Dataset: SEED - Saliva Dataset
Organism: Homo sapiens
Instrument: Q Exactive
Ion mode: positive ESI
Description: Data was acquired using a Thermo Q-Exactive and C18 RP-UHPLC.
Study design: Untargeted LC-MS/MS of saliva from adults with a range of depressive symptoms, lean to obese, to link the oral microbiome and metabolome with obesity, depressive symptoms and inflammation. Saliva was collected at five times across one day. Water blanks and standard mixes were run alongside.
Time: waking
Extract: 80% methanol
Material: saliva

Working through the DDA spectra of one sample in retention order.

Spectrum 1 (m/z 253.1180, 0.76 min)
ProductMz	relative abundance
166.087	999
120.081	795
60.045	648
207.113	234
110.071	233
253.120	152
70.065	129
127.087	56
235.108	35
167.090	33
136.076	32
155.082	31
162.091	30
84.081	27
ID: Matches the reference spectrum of Ser-phe. Formula C12H16N2O4, ion [M+H]+, structure NC(CO)C(=O)NC(Cc1ccccc1)C(=O)O. (Organic acids and derivatives > Carboxylic acids and derivatives).
Assigned peaks: 60.045: C2H6NO+ (C10H11NO3 lost); 70.065: C4H8N+ (C8H9NO4 lost); 84.081: C5H10N+ (C7H7NO4 lost); 120.081: C8H10N+ phenylalanine immonium; 136.076: C8H10NO+ (C4H7NO3 lost); 162.091: C10H12NO+ (C2H5NO3 lost); 166.087: C9H12NO2+ (C3H5NO2 lost); 207.113: C11H15N2O2+ (CH2O2 lost); 235.108: C12H15N2O3+ (H2O lost); 253.120: C12H17N2O4+ (precursor)

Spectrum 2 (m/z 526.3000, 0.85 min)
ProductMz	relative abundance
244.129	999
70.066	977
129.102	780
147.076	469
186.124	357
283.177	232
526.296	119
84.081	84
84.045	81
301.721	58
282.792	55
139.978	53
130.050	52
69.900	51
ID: Likely formula C23H39N7O7 ([M+H]+, ion C23H40N7O7+). Class: Polypeptides.
Structure candidates for C23H39N7O7 [M+H]+, most likely first: NCCCCC(NC(=O)CNC(=O)C1CCCN1)C(=O)N1CCCC1C(=O)NC(CCC(N)=O)C(=O)O (in silico), p=17%; NCCCCC(NC(=O)C1CCCN1C(=O)CN)C(=O)N1CCCC1C(=O)NC(CCC(N)=O)C(=O)O (in silico), p=3%; something else, p=80%
Assigned peaks: 70.066: C4H8N+; 84.045: C4H6NO+; 84.081: C5H10N+; 129.102: C6H13N2O+; 130.050: C5H8NO3+; 147.076: C5H11N2O3+; 186.124: C8H16N3O2+; 244.129: C10H18N3O4+; 283.177: C13H23N4O3+; 526.296: C23H40N7O7+ (precursor)

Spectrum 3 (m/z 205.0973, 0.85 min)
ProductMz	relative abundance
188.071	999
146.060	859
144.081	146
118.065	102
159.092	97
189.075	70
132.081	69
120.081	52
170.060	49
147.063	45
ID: Level 2: Tryptophan | C11H12N2O2 | [M+H]+ | NC(Cc1c[nH]c2ccccc12)C(=O)O The isomer O=C(O)CNCc1c[nH]c2ccccc12 fits about as well. Belongs to Organoheterocyclic compounds / Indoles and derivatives.
Assigned peaks: 118.065: C8H8N+ (C3H5NO2 lost); 132.081: C9H10N+ (C2H3NO2 lost); 144.081: C10H10N+ (CH3NO2 lost); 146.060: C9H8NO+ (C2H5NO lost); 159.092: C10H11N2+ (CH2O2 lost); 170.060: C11H8NO+ (H2O + NH3 lost); 188.071: C11H10NO2+ (NH3 lost)

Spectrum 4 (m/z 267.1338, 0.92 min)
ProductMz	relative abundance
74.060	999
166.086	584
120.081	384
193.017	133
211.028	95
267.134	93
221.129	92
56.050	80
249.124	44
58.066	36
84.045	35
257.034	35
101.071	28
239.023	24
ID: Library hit: H-Thr-Phe-OH; C13H18N2O4; [M+H]+; CC(O)C(N)C(=O)NC(Cc1ccccc1)C(=O)O. A positional isomer or stereoisomer could give the same spectrum.
Assigned peaks: 56.050: C3H6N+; 58.066: C3H8N+; 74.060: C3H8NO+ (C10H11NO3 lost); 84.045: C4H6NO+ (C9H13NO3 lost); 101.071: C4H9N2O+ (C9H10O3 lost); 120.081: C8H10N+ phenylalanine immonium; 166.086: C9H12NO2+ (C4H7NO2 lost); 221.129: C12H17N2O2+ (CH2O2 lost); 249.124: C13H17N2O3+ (H2O lost); 267.134: C13H19N2O4+ (precursor)

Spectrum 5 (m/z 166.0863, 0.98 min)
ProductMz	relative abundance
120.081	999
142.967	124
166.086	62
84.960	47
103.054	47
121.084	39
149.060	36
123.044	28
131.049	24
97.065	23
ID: Composition C9H12NO2+; not identified further.
Assigned peaks: 103.054: C8H7+ (CH5NO2 lost); 120.081: C8H10N+ (CH2O2 lost); 166.086: C9H12NO2+ (precursor)

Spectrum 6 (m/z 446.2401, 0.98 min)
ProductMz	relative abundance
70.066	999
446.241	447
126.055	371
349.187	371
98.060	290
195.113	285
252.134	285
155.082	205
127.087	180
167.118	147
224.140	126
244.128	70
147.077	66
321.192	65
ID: Likely formula C22H31N5O5 ([M+H]+, ion C22H32N5O5+). Class: Carboxylic acids and derivatives.
Structure candidates for C22H31N5O5 [M+H]+, most likely first: O=C1NCC(=O)N2CCCC2C(=O)N2CCCC2C(=O)N2CCCC2C(=O)N2CCCC12 (in silico), p=20%; something else, p=80%
Assigned peaks: 70.066: C4H8N+; 98.060: C5H8NO+; 126.055: C6H8NO2+; 127.087: C6H11N2O+; 147.077: C5H11N2O3+; 155.082: C7H11N2O2+; 167.118: C9H15N2O+; 195.113: C10H15N2O2+; 224.140: C11H18N3O2+; 252.134: C12H18N3O3+ (C10H14N2O2 lost); 321.192: C16H25N4O3+ (C6H7NO2 lost); 349.187: C17H25N4O4+ (C5H7NO lost); 446.241: C22H32N5O5+ (precursor)

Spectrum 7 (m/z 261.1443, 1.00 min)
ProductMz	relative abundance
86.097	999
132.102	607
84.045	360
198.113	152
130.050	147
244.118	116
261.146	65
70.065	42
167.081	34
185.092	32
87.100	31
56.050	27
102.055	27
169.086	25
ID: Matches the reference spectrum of gamma-Glutamylleucine. Formula C11H20N2O5, ion [M+H]+, structure CC(C)CC(NC(=O)CCC(N)C(=O)O)C(=O)O. Isomers are not excluded.
Assigned peaks: 56.050: C3H6N+; 84.045: C4H6NO+ (C7H15NO4 lost); 86.097: C5H12N+ (C6H9NO5 lost); 102.055: C4H8NO2+ (C7H13NO3 lost); 130.050: C5H8NO3+ (C6H13NO2 lost); 132.102: C6H14NO2+ (C5H7NO3 lost); 169.086: C9H13O3+ (C2H8N2O2 lost); 198.113: C10H16NO3+ (CH5NO2 lost); 244.118: C11H18NO5+ (NH3 lost); 261.146: C11H21N2O5+ (precursor)

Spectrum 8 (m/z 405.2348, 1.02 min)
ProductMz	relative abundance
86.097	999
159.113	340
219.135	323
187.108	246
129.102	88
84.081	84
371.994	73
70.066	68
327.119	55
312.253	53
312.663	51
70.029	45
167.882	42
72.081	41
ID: Likely formula C17H32N4O7 ([M+H]+, ion C17H33N4O7+). Class: Polypeptides.
Structure candidates for C17H32N4O7 [M+H]+, most likely first: CC(C)CC(NC(=O)C(NC(=O)C(N)CO)C(C)C)C(=O)NC(CO)C(=O)O, p=44%; CCC(C)C(NC(=O)C(NC(=O)C(N)CO)C(C)C)C(=O)NC(CO)C(=O)O (in silico), p=4%; something else, p=52%
Assigned peaks: 70.029: C3H4NO+; 70.066: C4H8N+; 72.081: C4H10N+; 84.081: C5H10N+; 86.097: C5H12N+; 129.102: C6H13N2O+; 159.113: C7H15N2O2+; 187.108: C8H15N2O3+; 219.135: C9H19N2O4+ (C8H14N2O3 lost)

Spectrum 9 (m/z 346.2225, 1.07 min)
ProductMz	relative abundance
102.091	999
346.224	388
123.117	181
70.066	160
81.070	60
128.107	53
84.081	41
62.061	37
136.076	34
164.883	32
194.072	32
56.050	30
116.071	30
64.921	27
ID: Composition C17H32NO6+; not identified further.
Assigned peaks: 70.066: C4H8N+; 81.070: C6H9+; 84.081: C5H10N+; 102.091: C5H12NO+; 123.117: C9H15+; 128.107: C7H14NO+; 346.224: C17H32NO6+ (precursor)

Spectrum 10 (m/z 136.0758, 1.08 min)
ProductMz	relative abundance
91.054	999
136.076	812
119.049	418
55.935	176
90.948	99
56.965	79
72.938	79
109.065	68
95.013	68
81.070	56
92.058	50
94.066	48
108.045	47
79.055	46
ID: Composition C8H10NO+; not identified further.
Assigned peaks: 79.055: C6H7+ (C2H3NO lost); 81.070: C6H9+ (C2HNO lost); 91.054: C7H7+ (CH3NO lost); 94.066: C6H8N+ (C2H2O lost); 108.045: C6H6NO+ (C2H4 lost); 109.065: C7H9O+ (HCN lost); 119.049: C8H7O+ (NH3 lost); 136.076: C8H10NO+ (precursor)

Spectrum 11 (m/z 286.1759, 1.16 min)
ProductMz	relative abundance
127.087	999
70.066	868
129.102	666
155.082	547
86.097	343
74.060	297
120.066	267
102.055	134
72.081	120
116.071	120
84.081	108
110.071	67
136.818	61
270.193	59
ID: Likely formula C13H23N3O4 ([M+H]+, ion C13H24N3O4+).
Structure candidates for C13H23N3O4 [M+H]+, most likely first: Gly-Pro-Ile, CCC(C)C(NC(=O)C1CCCN1C(=O)CN)C(=O)O, p=15%; Gly-Pro-Leu, CC(C)CC(NC(=O)C1CCCN1C(=O)CN)C(=O)O, p=10%; something else, p=75%
Assigned peaks: 70.066: C4H8N+; 72.081: C4H10N+; 74.060: C3H8NO+; 84.081: C5H10N+; 86.097: C5H12N+; 102.055: C4H8NO2+ (C9H16N2O2 lost); 110.071: C5H8N3+ (C8H16O4 lost); 116.071: C5H10NO2+ (C8H14N2O2 lost); 120.066: C4H10NO3+ (C9H14N2O lost); 127.087: C6H11N2O+ (C7H13NO3 lost); 129.102: C6H13N2O+ (C7H11NO3 lost); 155.082: C7H11N2O2+ (C6H13NO2 lost)

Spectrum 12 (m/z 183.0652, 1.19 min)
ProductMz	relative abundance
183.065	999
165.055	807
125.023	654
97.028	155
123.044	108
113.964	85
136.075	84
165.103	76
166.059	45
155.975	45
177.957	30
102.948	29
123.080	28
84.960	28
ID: Likely formula C9H10O4 ([M+H]+, ion C9H11O4+).
Assigned peaks: 97.028: C5H5O2+ (C4H6O2 lost); 123.044: C7H7O2+ (C2H4O2 lost); 125.023: C6H5O3+ (C3H6O lost); 165.055: C9H9O3+ (H2O lost); 183.065: C9H11O4+ (precursor)

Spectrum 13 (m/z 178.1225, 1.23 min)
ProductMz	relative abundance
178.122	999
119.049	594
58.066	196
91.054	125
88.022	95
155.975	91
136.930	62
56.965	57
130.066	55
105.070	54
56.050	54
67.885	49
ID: Composition C11H16NO+; not identified further.
Structure candidates for C11H16NO [M]+, most likely first: (3-formylphenyl)methyl-trimethylazanium, C[N+](C)(C)Cc1cccc(C=O)c1, p=28%; (2-formylphenyl)methyl-trimethylazanium, C[N+](C)(C)Cc1ccccc1C=O, p=27%; trimethyl(phenacyl)azanium, C[N+](C)(C)CC(=O)c1ccccc1, p=16%; (4-formylphenyl)methyl-trimethylazanium, C[N+](C)(C)Cc1ccc(C=O)cc1, p=4%; something else, p=25%
Assigned peaks: 56.050: C3H6N+ (C8H10O lost); 58.066: C3H8N+ (C8H8O lost); 91.054: C7H7+ (C4H9NO lost); 105.070: C8H9+ (C3H7NO lost); 119.049: C8H7O+ (C3H9N lost); 130.066: C9H8N+ (C2H8O lost); 178.122: C11H16NO+ (precursor)

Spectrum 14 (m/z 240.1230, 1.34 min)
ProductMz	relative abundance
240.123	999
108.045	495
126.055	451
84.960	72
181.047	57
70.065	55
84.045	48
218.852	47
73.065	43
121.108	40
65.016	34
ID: Composition C12H18NO4+; not identified further.
Assigned peaks: 70.065: C4H8N+ (C8H10O4 lost); 73.065: C4H9O+ (C8H9NO3 lost); 84.045: C4H6NO+ (C8H12O3 lost); 108.045: C6H6NO+ (C6H12O3 lost); 126.055: C6H8NO2+ (C6H10O2 lost); 240.123: C12H18NO4+ (precursor)

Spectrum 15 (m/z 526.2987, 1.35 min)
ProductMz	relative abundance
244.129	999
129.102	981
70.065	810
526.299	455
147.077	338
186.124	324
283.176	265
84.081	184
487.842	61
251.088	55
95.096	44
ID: Likely formula C23H39N7O7 ([M+H]+, ion C23H40N7O7+). Class: Polypeptides.
Structure candidates for C23H39N7O7 [M+H]+, most likely first: NCCCCC(NC(=O)CNC(=O)C1CCCN1)C(=O)N1CCCC1C(=O)NC(CCC(N)=O)C(=O)O (in silico), p=17%; NCCCCC(NC(=O)C1CCCN1C(=O)CN)C(=O)N1CCCC1C(=O)NC(CCC(N)=O)C(=O)O (in silico), p=3%; something else, p=80%
Assigned peaks: 70.065: C4H8N+; 84.081: C5H10N+; 129.102: C6H13N2O+; 147.077: C5H11N2O3+; 186.124: C8H16N3O2+; 244.129: C10H18N3O4+; 526.299: C23H40N7O7+ (precursor)

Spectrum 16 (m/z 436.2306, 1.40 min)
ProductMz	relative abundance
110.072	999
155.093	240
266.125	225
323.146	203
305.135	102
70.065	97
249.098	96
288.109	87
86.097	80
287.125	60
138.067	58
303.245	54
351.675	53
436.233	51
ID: Likely formula C19H29N7O5 ([M+H]+, ion C19H30N7O5+).
Assigned peaks: 70.065: C4H8N+; 86.097: C5H12N+; 110.072: C5H8N3+; 138.067: C6H8N3O+; 155.093: C6H11N4O+; 249.098: C11H13N4O3+ (C8H17N3O2 lost); 266.125: C11H16N5O3+ (C8H14N2O2 lost); 287.125: C13H15N6O2+ (C6H15NO3 lost); 288.109: C13H14N5O3+ (C6H16N2O2 lost); 305.135: C13H17N6O3+ (C6H13NO2 lost); 323.146: C13H19N6O4+ (C6H11NO lost); 436.233: C19H30N7O5+ (precursor)

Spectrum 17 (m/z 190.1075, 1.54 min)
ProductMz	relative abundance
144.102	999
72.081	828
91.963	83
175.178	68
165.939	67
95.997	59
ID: Composition C8H16NO4+; not identified further. Class: Carboxylic acids and derivatives.
Assigned peaks: 72.081: C4H10N+ (C4H6O4 lost); 144.102: C7H14NO2+ (CH2O2 lost)

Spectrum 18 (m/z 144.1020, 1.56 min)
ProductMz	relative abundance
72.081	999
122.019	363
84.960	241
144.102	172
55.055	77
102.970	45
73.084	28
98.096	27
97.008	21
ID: Composition C7H14NO2+; not identified further.
Assigned peaks: 55.055: C4H7+ (C3H7NO2 lost); 72.081: C4H10N+ (C3H4O2 lost); 144.102: C7H14NO2+ (precursor)

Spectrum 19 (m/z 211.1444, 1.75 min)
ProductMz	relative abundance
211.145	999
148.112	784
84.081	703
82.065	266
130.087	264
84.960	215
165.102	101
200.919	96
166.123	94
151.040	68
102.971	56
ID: Composition C11H19N2O2+; not identified further. Class: Carboxylic acids and derivatives.
Structure candidates for C11H18N2O2 [M+H]+, most likely first: NC(CCCCNC1=CC=CC1)C(=O)O (in silico), p=11%; NC(CCCCN1C=CC=CC1)C(=O)O (in silico), p=6%; something else, p=83%
Assigned peaks: 82.065: C5H8N+ (C6H11NO2 lost); 84.081: C5H10N+ (C6H9NO2 lost); 130.087: C6H12NO2+ (C5H7N lost); 148.112: C10H14N+ (CH5NO2 lost); 165.102: C9H13N2O+ (C2H6O lost); 166.123: C10H16NO+ (CH3NO lost); 211.145: C11H19N2O2+ (precursor)

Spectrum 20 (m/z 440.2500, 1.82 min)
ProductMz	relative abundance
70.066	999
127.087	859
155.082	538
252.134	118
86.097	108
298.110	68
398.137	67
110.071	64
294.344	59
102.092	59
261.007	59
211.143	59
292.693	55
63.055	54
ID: Likely formula C20H33N5O6 ([M+H]+, ion C20H34N5O6+).
Structure candidates for C20H33N5O6 [M+H]+, most likely first: CCC(C)C(NC(=O)C1CCCN1C(=O)C1CCCN1C(=O)CN)C(=O)NCC(=O)O (in silico), p=8%; CC(C)CC(NC(=O)C1CCCN1C(=O)C1CCCN1C(=O)CN)C(=O)NCC(=O)O (in silico), p=4%; something else, p=88%
Assigned peaks: 70.066: C4H8N+; 86.097: C5H12N+; 102.092: C5H12NO+; 110.071: C5H8N3+; 127.087: C6H11N2O+; 155.082: C7H11N2O2+; 252.134: C12H18N3O3+ (C8H16N2O3 lost)

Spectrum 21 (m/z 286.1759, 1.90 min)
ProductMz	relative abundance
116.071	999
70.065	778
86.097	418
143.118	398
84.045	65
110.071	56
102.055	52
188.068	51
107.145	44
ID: Likely formula C13H23N3O4 ([M+H]+, ion C13H24N3O4+). Class: Carboxylic acids and derivatives.
Structure candidates for C13H23N3O4 [M+H]+, most likely first: Gly-Ile-Pro, CCC(C)C(NC(=O)CN)C(=O)N1CCCC1C(=O)O, p=46%; Gly-Leu-Pro, CC(C)CC(NC(=O)CN)C(=O)N1CCCC1C(=O)O, p=4%; something else, p=50%
Assigned peaks: 70.065: C4H8N+; 84.045: C4H6NO+; 86.097: C5H12N+; 102.055: C4H8NO2+ (C9H16N2O2 lost); 110.071: C5H8N3+ (C8H16O4 lost); 116.071: C5H10NO2+ (C8H14N2O2 lost); 143.118: C7H15N2O+ (C6H9NO3 lost); 188.068: C6H10N3O4+ (C7H14 lost)

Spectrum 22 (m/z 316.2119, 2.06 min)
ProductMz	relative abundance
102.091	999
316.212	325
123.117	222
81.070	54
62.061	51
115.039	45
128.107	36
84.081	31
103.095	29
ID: Likely formula C16H29NO5 ([M+H]+, ion C16H30NO5+). Class: Fatty Acyls.
Structure candidates for C16H29NO5 [M+H]+, most likely first: COC(=O)CCC(=O)OCCN1C(C)(C)CC(O)CC1(C)C, p=11%; CC1(C)CC(OC(=O)CCCC(=O)O)CC(C)(C)N1CCO (in silico), p=3%; COC(=O)CCC(=O)OC1CC(C)(C)N(CCO)C(C)(C)C1 (in silico), p=3%; something else, p=83%
Assigned peaks: 62.061: C2H8NO+; 81.070: C6H9+; 102.091: C5H12NO+; 115.039: C5H7O3+; 123.117: C9H15+ (C7H15NO5 lost); 316.212: C16H30NO5+ (precursor)

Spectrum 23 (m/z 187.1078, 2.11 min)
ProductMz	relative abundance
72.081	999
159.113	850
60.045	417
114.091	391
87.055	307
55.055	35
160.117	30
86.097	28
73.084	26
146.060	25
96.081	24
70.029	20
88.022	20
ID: Composition C8H15N2O3+; not identified further. Class: Carboxylic acids and derivatives.
Assigned peaks: 60.045: C2H6NO+ (C6H9NO2 lost); 72.081: C4H10N+ (C4H5NO3 lost); 87.055: C3H7N2O+ (C5H8O2 lost); 114.091: C6H12NO+ (C2H3NO2 lost); 159.113: C7H15N2O2+ (CO lost)

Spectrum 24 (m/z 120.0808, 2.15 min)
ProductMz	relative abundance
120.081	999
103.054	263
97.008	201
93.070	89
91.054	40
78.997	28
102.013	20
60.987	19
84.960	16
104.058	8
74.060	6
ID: Composition C8H10N+; not identified further. May be an in-source fragment.
Assigned peaks: 91.054: C7H7+ (CH3N lost); 93.070: C7H9+ (HCN lost); 103.054: C8H7+ (NH3 lost); 120.081: C8H10N+ (precursor)

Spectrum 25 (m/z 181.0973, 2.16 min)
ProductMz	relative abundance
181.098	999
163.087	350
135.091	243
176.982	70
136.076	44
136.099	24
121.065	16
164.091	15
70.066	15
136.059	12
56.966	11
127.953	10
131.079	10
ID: Composition C9H13N2O2+; not identified further.
Assigned peaks: 70.066: C4H8N+ (C5H5NO2 lost); 121.065: C8H9O+ (CH4N2O lost); 135.091: C8H11N2+ (CH2O2 lost); 136.076: C8H10NO+ (CH3NO lost); 163.087: C9H11N2O+ (H2O lost); 181.098: C9H13N2O2+ (precursor)

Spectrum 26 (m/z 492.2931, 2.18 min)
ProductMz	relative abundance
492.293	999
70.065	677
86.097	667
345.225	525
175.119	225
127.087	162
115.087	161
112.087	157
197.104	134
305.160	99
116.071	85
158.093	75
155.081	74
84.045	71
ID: Likely formula C23H37N7O5 ([M+H]+, ion C23H38N7O5+). Class: Polypeptides.
Structure candidates for C23H37N7O5 [M+H]+, most likely first: CCC(C)C(N)C(=O)NCC(=O)NC(CCCNC(=N)N)C(=O)NC(Cc1ccccc1)C(=O)O (in silico), p=17%; something else, p=83%
Assigned peaks: 70.065: C4H8N+; 84.045: C4H6NO+; 86.097: C5H12N+; 112.087: C5H10N3+; 115.087: C5H11N2O+; 116.071: C5H10NO2+; 127.087: C6H11N2O+; 155.081: C7H11N2O2+; 158.093: C6H12N3O2+; 175.119: C6H15N4O2+; 197.104: C8H13N4O2+; 345.225: C14H29N6O4+ (C9H9NO lost); 492.293: C23H38N7O5+ (precursor)

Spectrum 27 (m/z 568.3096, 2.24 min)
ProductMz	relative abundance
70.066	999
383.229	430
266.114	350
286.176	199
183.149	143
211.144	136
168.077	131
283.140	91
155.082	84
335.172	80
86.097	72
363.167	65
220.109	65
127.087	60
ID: Likely formula C25H41N7O8 ([M+H]+, ion C25H42N7O8+). Class: Polypeptides.
Assigned peaks: 70.066: C4H8N+; 86.097: C5H12N+; 127.087: C6H11N2O+; 155.082: C7H11N2O2+; 168.077: C7H10N3O2+; 183.149: C10H19N2O+; 211.144: C11H19N2O2+; 220.109: C11H14N3O2+; 266.114: C12H16N3O4+; 286.176: C13H24N3O4+; 335.172: C16H23N4O4+; 363.167: C17H23N4O5+; 383.229: C18H31N4O5+ (C7H11N3O3 lost)

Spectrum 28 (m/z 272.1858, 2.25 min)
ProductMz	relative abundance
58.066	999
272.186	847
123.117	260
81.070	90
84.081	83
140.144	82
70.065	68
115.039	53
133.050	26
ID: Composition C14H26NO4+; not identified further.
Assigned peaks: 58.066: C3H8N+; 70.065: C4H8N+; 81.070: C6H9+ (C8H17NO4 lost); 84.081: C5H10N+ (C9H16O4 lost); 115.039: C5H7O3+ (C9H19NO lost); 123.117: C9H15+ (C5H11NO4 lost); 140.144: C9H18N+ (C5H8O4 lost); 272.186: C14H26NO4+ (precursor)

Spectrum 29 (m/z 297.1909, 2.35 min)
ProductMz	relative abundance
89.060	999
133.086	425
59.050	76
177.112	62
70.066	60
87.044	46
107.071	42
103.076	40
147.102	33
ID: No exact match. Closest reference: Tetraethyleneglycol monobutyl ether, CCCCOCCOCCOCCOCCO ([M+H]+ 251.1853), shifted by +46.0055 (+CH2O2). (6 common, 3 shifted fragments) Formula C13H28O7, [M+H]+. The link is tentative.
Assigned peaks: 59.050: C3H7O+; 87.044: C4H7O2+; 89.060: C4H9O2+; 103.076: C5H11O2+ (C8H18O5 lost); 107.071: C4H11O3+ (C9H18O4 lost); 133.086: C6H13O3+ (C7H16O4 lost); 147.102: C7H15O3+ (C6H14O4 lost); 177.112: C8H17O4+ (C5H12O3 lost)

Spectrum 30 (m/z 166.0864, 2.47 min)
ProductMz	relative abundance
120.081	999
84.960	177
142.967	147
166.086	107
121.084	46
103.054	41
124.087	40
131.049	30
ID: Composition C9H12NO2+; not identified further. Class: Carboxylic acids and derivatives. May be an in-source fragment.
Assigned peaks: 103.054: C8H7+ (CH5NO2 lost); 120.081: C8H10N+ (CH2O2 lost); 166.086: C9H12NO2+ (precursor)
